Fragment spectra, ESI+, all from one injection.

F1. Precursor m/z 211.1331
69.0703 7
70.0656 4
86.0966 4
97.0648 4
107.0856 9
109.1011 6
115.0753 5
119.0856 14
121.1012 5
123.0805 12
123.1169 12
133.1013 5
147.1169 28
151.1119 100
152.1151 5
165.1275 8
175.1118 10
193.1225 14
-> Ion C12H19O3+, likely [M+H]+ of C12H18O3; structure open. (p = 0.90). RT = 2.8 min.
Peak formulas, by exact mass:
  m/z 193.1225 C12H17O2+
  m/z 175.1118 C12H15O+
  m/z 165.1275 C11H17O+
  m/z 151.1119 C10H15O+
  m/z 147.1169 C11H15+
  m/z 133.1013 C10H13+
  m/z 123.1169 C9H15+
  m/z 123.0805 C8H11O+
  m/z 121.1012 C9H13+
  m/z 119.0856 C9H11+
  m/z 115.0753 C6H11O2+
  m/z 109.1011 C8H13+
  m/z 107.0856 C8H11+
  m/z 69.0703 C5H9+

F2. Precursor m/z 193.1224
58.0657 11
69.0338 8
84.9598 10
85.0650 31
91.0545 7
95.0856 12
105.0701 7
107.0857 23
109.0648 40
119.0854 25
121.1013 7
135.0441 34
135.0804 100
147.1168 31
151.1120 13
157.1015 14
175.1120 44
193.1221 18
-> Ion formula C12H17O2+; adduct and structure open. (p = 1.00). RT = 3.2 min.
Peak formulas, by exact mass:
  m/z 193.1221 C12H17O2+ precursor
  m/z 175.1120 C12H15O+
  m/z 157.1015 C12H13+
  m/z 151.1120 C10H15O+
  m/z 147.1168 C11H15+
  m/z 135.0804 C9H11O+
  m/z 135.0441 C8H7O2+
  m/z 121.1013 C9H13+
  m/z 119.0854 C9H11+
  m/z 109.0648 C7H9O+
  m/z 107.0857 C8H11+
  m/z 105.0701 C8H9+
  m/z 95.0856 C7H11+
  m/z 91.0545 C7H7+
  m/z 85.0650 C5H9O+
  m/z 69.0338 C4H5O+

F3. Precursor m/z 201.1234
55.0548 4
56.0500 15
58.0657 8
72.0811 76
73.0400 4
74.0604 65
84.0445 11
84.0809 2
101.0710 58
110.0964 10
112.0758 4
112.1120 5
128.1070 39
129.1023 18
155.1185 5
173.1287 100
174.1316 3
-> Ion formula C9H17N2O3+; adduct and structure open. (p = 1.00). RT = 2.6 min.
Possible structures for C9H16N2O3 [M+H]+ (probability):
  3-[(1R)-1-hydroxyethyl]-6-propan-2-ylpiperazine-2,5-dione, CC(C)C1NC(=O)C(C(C)O)NC1=O 15%
  other 85%
Peak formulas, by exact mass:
  m/z 173.1287 C8H17N2O2+
  m/z 155.1185 C8H15N2O+
  m/z 129.1023 C6H13N2O+
  m/z 128.1070 C7H14NO+
  m/z 112.1120 C7H14N+
  m/z 112.0758 C6H10NO+
  m/z 110.0964 C7H12N+
  m/z 101.0710 C4H9N2O+
  m/z 84.0445 C4H6NO+
  m/z 74.0604 C3H8NO+
  m/z 72.0811 C4H10N+
  m/z 58.0657 C3H8N+
  m/z 56.0500 C3H6N+

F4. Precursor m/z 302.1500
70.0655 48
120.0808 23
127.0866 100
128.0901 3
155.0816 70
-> Ion formula C16H20N3O3+; adduct and structure open. (p = 0.99). RT = 3.9 min.
Possible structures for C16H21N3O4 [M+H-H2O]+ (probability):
  Gly-Pro-Phe, NCC(=O)N1CCCC1C(=O)NC(Cc1ccccc1)C(=O)O 13%
  other 87%
Peak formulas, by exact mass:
  m/z 155.0816 C7H11N2O2+
  m/z 127.0866 C6H11N2O+
  m/z 120.0808 C8H10N+
  m/z 70.0655 C4H8N+

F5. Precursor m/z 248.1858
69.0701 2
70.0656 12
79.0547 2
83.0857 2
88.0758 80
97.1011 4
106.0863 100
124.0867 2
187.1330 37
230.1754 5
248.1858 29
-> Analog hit: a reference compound | O=C(CCCCCCCCCO)N(CCO)CCO | [M+H]+ | delta -28.0313 | -C2H4. Ion C12H26NO4+, neutral C12H25NO4. Suggests C2H4 fewer (chain two carbons shorter). The link is tentative. RT = 2.3 min.
Peak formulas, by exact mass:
  m/z 248.1858 C12H26NO4+ precursor
  m/z 230.1754 C12H24NO3+
  m/z 187.1330 C10H19O3+
  m/z 106.0863 C4H12NO2+
  m/z 97.1011 C7H13+
  m/z 88.0758 C4H10NO+
  m/z 83.0857 C6H11+
  m/z 79.0547 C6H7+
  m/z 70.0656 C4H8N+
  m/z 69.0701 C5H9+

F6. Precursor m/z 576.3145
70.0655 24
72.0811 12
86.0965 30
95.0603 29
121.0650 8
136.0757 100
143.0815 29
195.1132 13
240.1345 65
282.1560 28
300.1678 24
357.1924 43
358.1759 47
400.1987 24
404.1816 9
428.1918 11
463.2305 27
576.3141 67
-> Ion C27H42N7O7+, likely [M+H]+ of C27H41N7O7; structure open. (p = 0.91). RT = 3.3 min.
Peak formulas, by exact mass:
  m/z 576.3141 C27H42N7O7+ precursor
  m/z 463.2305 C21H31N6O6+
  m/z 404.1816 C20H26N3O6+
  m/z 400.1987 C20H26N5O4+
  m/z 358.1759 C19H24N3O4+
  m/z 357.1924 C19H25N4O3+
  m/z 300.1678 C12H22N5O4+
  m/z 282.1560 C12H20N5O3+
  m/z 240.1345 C11H18N3O3+
  m/z 195.1132 C10H15N2O2+
  m/z 143.0815 C6H11N2O2+
  m/z 136.0757 C8H10NO+
  m/z 121.0650 C8H9O+
  m/z 95.0603 C5H7N2+
  m/z 86.0965 C5H12N+
  m/z 72.0811 C4H10N+
  m/z 70.0655 C4H8N+

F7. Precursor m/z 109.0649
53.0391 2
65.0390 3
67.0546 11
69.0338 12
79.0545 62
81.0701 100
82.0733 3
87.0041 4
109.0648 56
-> Ion formula C7H9O+; adduct and structure open. (p = 1.00). RT = 2.3 min.
Peak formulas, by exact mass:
  m/z 109.0648 C7H9O+ precursor
  m/z 81.0701 C6H9+
  m/z 79.0545 C6H7+
  m/z 69.0338 C4H5O+
  m/z 67.0546 C5H7+

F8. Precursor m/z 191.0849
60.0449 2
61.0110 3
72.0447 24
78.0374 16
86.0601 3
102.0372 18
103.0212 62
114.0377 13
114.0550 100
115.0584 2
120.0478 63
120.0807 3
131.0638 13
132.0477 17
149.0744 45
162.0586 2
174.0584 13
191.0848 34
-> Ion C7H15N2O2S+, likely [M+H]+ of C7H14N2O2S; structure open. (p = 0.90). RT = 2.5 min.
Possible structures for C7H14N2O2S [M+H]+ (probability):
  S-[2-(3-aminopropanoylamino)ethyl] ethanethioate, CC(=O)SCCNC(=O)CCN 38%
  CC(=O)NCCC(=O)SCCN (in silico) 4%
  other 58%
Peak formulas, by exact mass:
  m/z 191.0848 C7H15N2O2S+ precursor
  m/z 174.0584 C7H12NO2S+
  m/z 149.0744 C5H13N2OS+
  m/z 132.0477 C5H10NOS+
  m/z 131.0638 C5H11N2S+
  m/z 120.0478 C4H10NOS+
  m/z 114.0550 C5H8NO2+
  m/z 114.0377 C5H8NS+
  m/z 103.0212 C4H7OS+
  m/z 102.0372 C4H8NS+
  m/z 78.0374 C2H8NS+
  m/z 72.0447 C3H6NO+

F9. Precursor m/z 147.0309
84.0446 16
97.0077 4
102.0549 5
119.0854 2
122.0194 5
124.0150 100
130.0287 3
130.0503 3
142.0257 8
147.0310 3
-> Not annotated. RT = 2.3 min

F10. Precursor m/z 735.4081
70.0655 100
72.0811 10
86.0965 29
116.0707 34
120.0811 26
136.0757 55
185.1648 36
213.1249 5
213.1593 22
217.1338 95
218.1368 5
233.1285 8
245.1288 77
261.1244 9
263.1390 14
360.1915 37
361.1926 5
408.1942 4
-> Ion C39H55N6O8+, likely [M+H]+ of C39H54N6O8; structure open. (p = 0.96). RT = 3.7 min.
Possible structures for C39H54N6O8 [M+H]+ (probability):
  CC(C)CC(N)C(=O)NC(C(=O)NC(Cc1ccc(O)cc1)C(=O)N1CCCC1C(=O)NC(Cc1ccccc1)C(=O)N1CCCC1C(=O)O)C(C)C 51%
  other 49%
Peak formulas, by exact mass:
  m/z 360.1915 C19H26N3O4+
  m/z 263.1390 C14H19N2O3+
  m/z 261.1244 C14H17N2O3+
  m/z 245.1288 C14H17N2O2+
  m/z 233.1285 C13H17N2O2+
  m/z 217.1338 C13H17N2O+
  m/z 213.1593 C11H21N2O2+
  m/z 185.1648 C10H21N2O+
  m/z 136.0757 C8H10NO+
  m/z 120.0811 C8H10N+
  m/z 116.0707 C5H10NO2+
  m/z 86.0965 C5H12N+
  m/z 72.0811 C4H10N+
  m/z 70.0655 C4H8N+

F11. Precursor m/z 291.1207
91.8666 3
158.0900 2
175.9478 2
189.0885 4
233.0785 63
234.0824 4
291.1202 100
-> Ion formula C14H20NaO5+; adduct and structure open. (p = 0.98). RT = 2.7 min.
Peak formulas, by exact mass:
  m/z 291.1202 C14H20NaO5+ precursor
  m/z 233.0785 C11H14NaO4+
  m/z 189.0885 C10H14NaO2+

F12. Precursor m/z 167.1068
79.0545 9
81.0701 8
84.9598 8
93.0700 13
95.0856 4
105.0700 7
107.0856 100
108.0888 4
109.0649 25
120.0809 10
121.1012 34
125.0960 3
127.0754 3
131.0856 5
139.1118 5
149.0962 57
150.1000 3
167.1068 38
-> Formula only (level 4): ion C10H15O2+; adduct uncertain. RT = 2.7 min.
Peak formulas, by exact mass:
  m/z 167.1068 C10H15O2+ precursor
  m/z 149.0962 C10H13O+
  m/z 139.1118 C9H15O+
  m/z 131.0856 C10H11+
  m/z 121.1012 C9H13+
  m/z 109.0649 C7H9O+
  m/z 107.0856 C8H11+
  m/z 105.0700 C8H9+
  m/z 93.0700 C7H9+
  m/z 81.0701 C6H9+
  m/z 79.0545 C6H7+

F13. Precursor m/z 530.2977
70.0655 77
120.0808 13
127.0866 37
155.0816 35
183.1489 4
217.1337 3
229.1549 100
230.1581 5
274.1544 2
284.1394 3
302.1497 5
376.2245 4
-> Ion C27H40N5O6+, likely [M+H]+ of C27H39N5O6; structure open. (p = 1.00). RT = 3.4 min.
Possible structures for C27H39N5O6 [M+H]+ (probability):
  CCC(C)C(NC(=O)C1CCCN1C(=O)C(Cc1ccccc1)NC(=O)C1CCCN1C(=O)CN)C(=O)O 49%
  CC(C)CC(NC(=O)C1CCCN1C(=O)C(Cc1ccccc1)NC(=O)C1CCCN1C(=O)CN)C(=O)O 21%
  other 30%
Peak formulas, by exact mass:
  m/z 302.1497 C16H20N3O3+
  m/z 229.1549 C11H21N2O3+
  m/z 155.0816 C7H11N2O2+
  m/z 127.0866 C6H11N2O+
  m/z 120.0808 C8H10N+
  m/z 70.0655 C4H8N+

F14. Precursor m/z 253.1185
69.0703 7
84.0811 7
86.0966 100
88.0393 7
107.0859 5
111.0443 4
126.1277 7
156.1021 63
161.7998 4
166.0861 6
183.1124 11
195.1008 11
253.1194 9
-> Ion formula C12H17N2O4+; adduct and structure open. Class: Carboxylic acids and derivatives. (p = 0.98). RT = 3.1 min.
Peak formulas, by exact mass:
  m/z 253.1194 C12H17N2O4+ precursor
  m/z 195.1008 C11H15O3+
  m/z 183.1124 C9H15N2O2+
  m/z 166.0861 C9H12NO2+
  m/z 156.1021 C8H14NO2+
  m/z 111.0443 C6H7O2+
  m/z 107.0859 C8H11+
  m/z 88.0393 C3H6NO2+
  m/z 86.0966 C5H12N+
  m/z 84.0811 C5H10N+
  m/z 69.0703 C5H9+

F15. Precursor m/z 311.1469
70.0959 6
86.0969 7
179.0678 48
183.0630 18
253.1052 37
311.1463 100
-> No annotation. RT = 2.3 min

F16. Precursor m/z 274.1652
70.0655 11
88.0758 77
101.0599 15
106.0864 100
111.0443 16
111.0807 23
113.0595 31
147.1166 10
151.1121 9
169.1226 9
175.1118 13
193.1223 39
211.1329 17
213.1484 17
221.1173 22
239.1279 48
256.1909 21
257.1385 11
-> Best ion formula, uncertain: C13H24NO5+. (p = 0.86). RT = 3.1 min.
Peak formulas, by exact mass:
  m/z 257.1385 C13H21O5+
  m/z 239.1279 C13H19O4+
  m/z 221.1173 C13H17O3+
  m/z 213.1484 C12H21O3+
  m/z 211.1329 C12H19O3+
  m/z 193.1223 C12H17O2+
  m/z 175.1118 C12H15O+
  m/z 169.1226 C10H17O2+
  m/z 151.1121 C10H15O+
  m/z 147.1166 C11H15+
  m/z 113.0595 C6H9O2+
  m/z 111.0807 C7H11O+
  m/z 111.0443 C6H7O2+
  m/z 106.0864 C4H12NO2+
  m/z 101.0599 C5H9O2+
  m/z 88.0758 C4H10NO+
  m/z 70.0655 C4H8N+

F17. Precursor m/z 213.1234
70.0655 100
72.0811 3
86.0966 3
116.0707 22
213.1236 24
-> Ion C10H17N2O3+, likely [M+H]+ of C10H16N2O3; structure open. Class: Carboxylic acids and derivatives. (p = 1.00). RT = 3.5 min.
Possible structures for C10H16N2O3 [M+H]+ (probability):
  Pro-Pro, O=C(O)C1CCCN1C(=O)C1CCCN1 51%
  other 49%
Peak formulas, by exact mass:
  m/z 213.1236 C10H17N2O3+ precursor
  m/z 116.0707 C5H10NO2+
  m/z 70.0655 C4H8N+

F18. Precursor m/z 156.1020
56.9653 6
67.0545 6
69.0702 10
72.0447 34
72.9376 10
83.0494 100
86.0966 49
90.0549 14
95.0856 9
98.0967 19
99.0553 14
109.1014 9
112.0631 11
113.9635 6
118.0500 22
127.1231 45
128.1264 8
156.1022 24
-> Ion formula C8H14NO2+; adduct and structure open. (p = 0.98). RT = 2.4 min.
Peak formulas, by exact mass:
  m/z 156.1022 C8H14NO2+ precursor
  m/z 98.0967 C6H12N+
  m/z 95.0856 C7H11+
  m/z 90.0549 C3H8NO2+
  m/z 86.0966 C5H12N+
  m/z 83.0494 C5H7O+
  m/z 72.0447 C3H6NO+
  m/z 69.0702 C5H9+
  m/z 67.0545 C5H7+

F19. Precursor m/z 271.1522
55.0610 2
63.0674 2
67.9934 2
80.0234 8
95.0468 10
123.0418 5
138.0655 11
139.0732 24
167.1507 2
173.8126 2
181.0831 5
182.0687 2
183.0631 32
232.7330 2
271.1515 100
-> No confident match or formula. RT = 3.0 min

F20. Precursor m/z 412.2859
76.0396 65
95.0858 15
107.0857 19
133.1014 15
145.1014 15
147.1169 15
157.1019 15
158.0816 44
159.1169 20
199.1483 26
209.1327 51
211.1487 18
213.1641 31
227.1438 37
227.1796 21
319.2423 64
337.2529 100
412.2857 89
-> Ion C26H38NO3+, likely [M+H-2H2O]+ of C26H41NO5; structure open. (p = 0.90). RT = 4.5 min.
Peak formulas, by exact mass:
  m/z 412.2857 C26H38NO3+ precursor
  m/z 337.2529 C24H33O+
  m/z 319.2423 C24H31+
  m/z 227.1796 C17H23+
  m/z 227.1438 C16H19O+
  m/z 213.1641 C16H21+
  m/z 211.1487 C16H19+
  m/z 209.1327 C16H17+
  m/z 199.1483 C15H19+
  m/z 159.1169 C12H15+
  m/z 158.0816 C7H12NO3+
  m/z 157.1019 C12H13+
  m/z 147.1169 C11H15+
  m/z 145.1014 C11H13+
  m/z 133.1014 C10H13+
  m/z 107.0857 C8H11+
  m/z 95.0858 C7H11+
  m/z 76.0396 C2H6NO2+

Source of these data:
Organism: Pseudomonas psychrophila
MS platform: Q Exactive
Preparation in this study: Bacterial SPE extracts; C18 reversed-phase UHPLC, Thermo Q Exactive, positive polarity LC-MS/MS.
This injection: method: C18 RP, positive, Q Exactive
Study: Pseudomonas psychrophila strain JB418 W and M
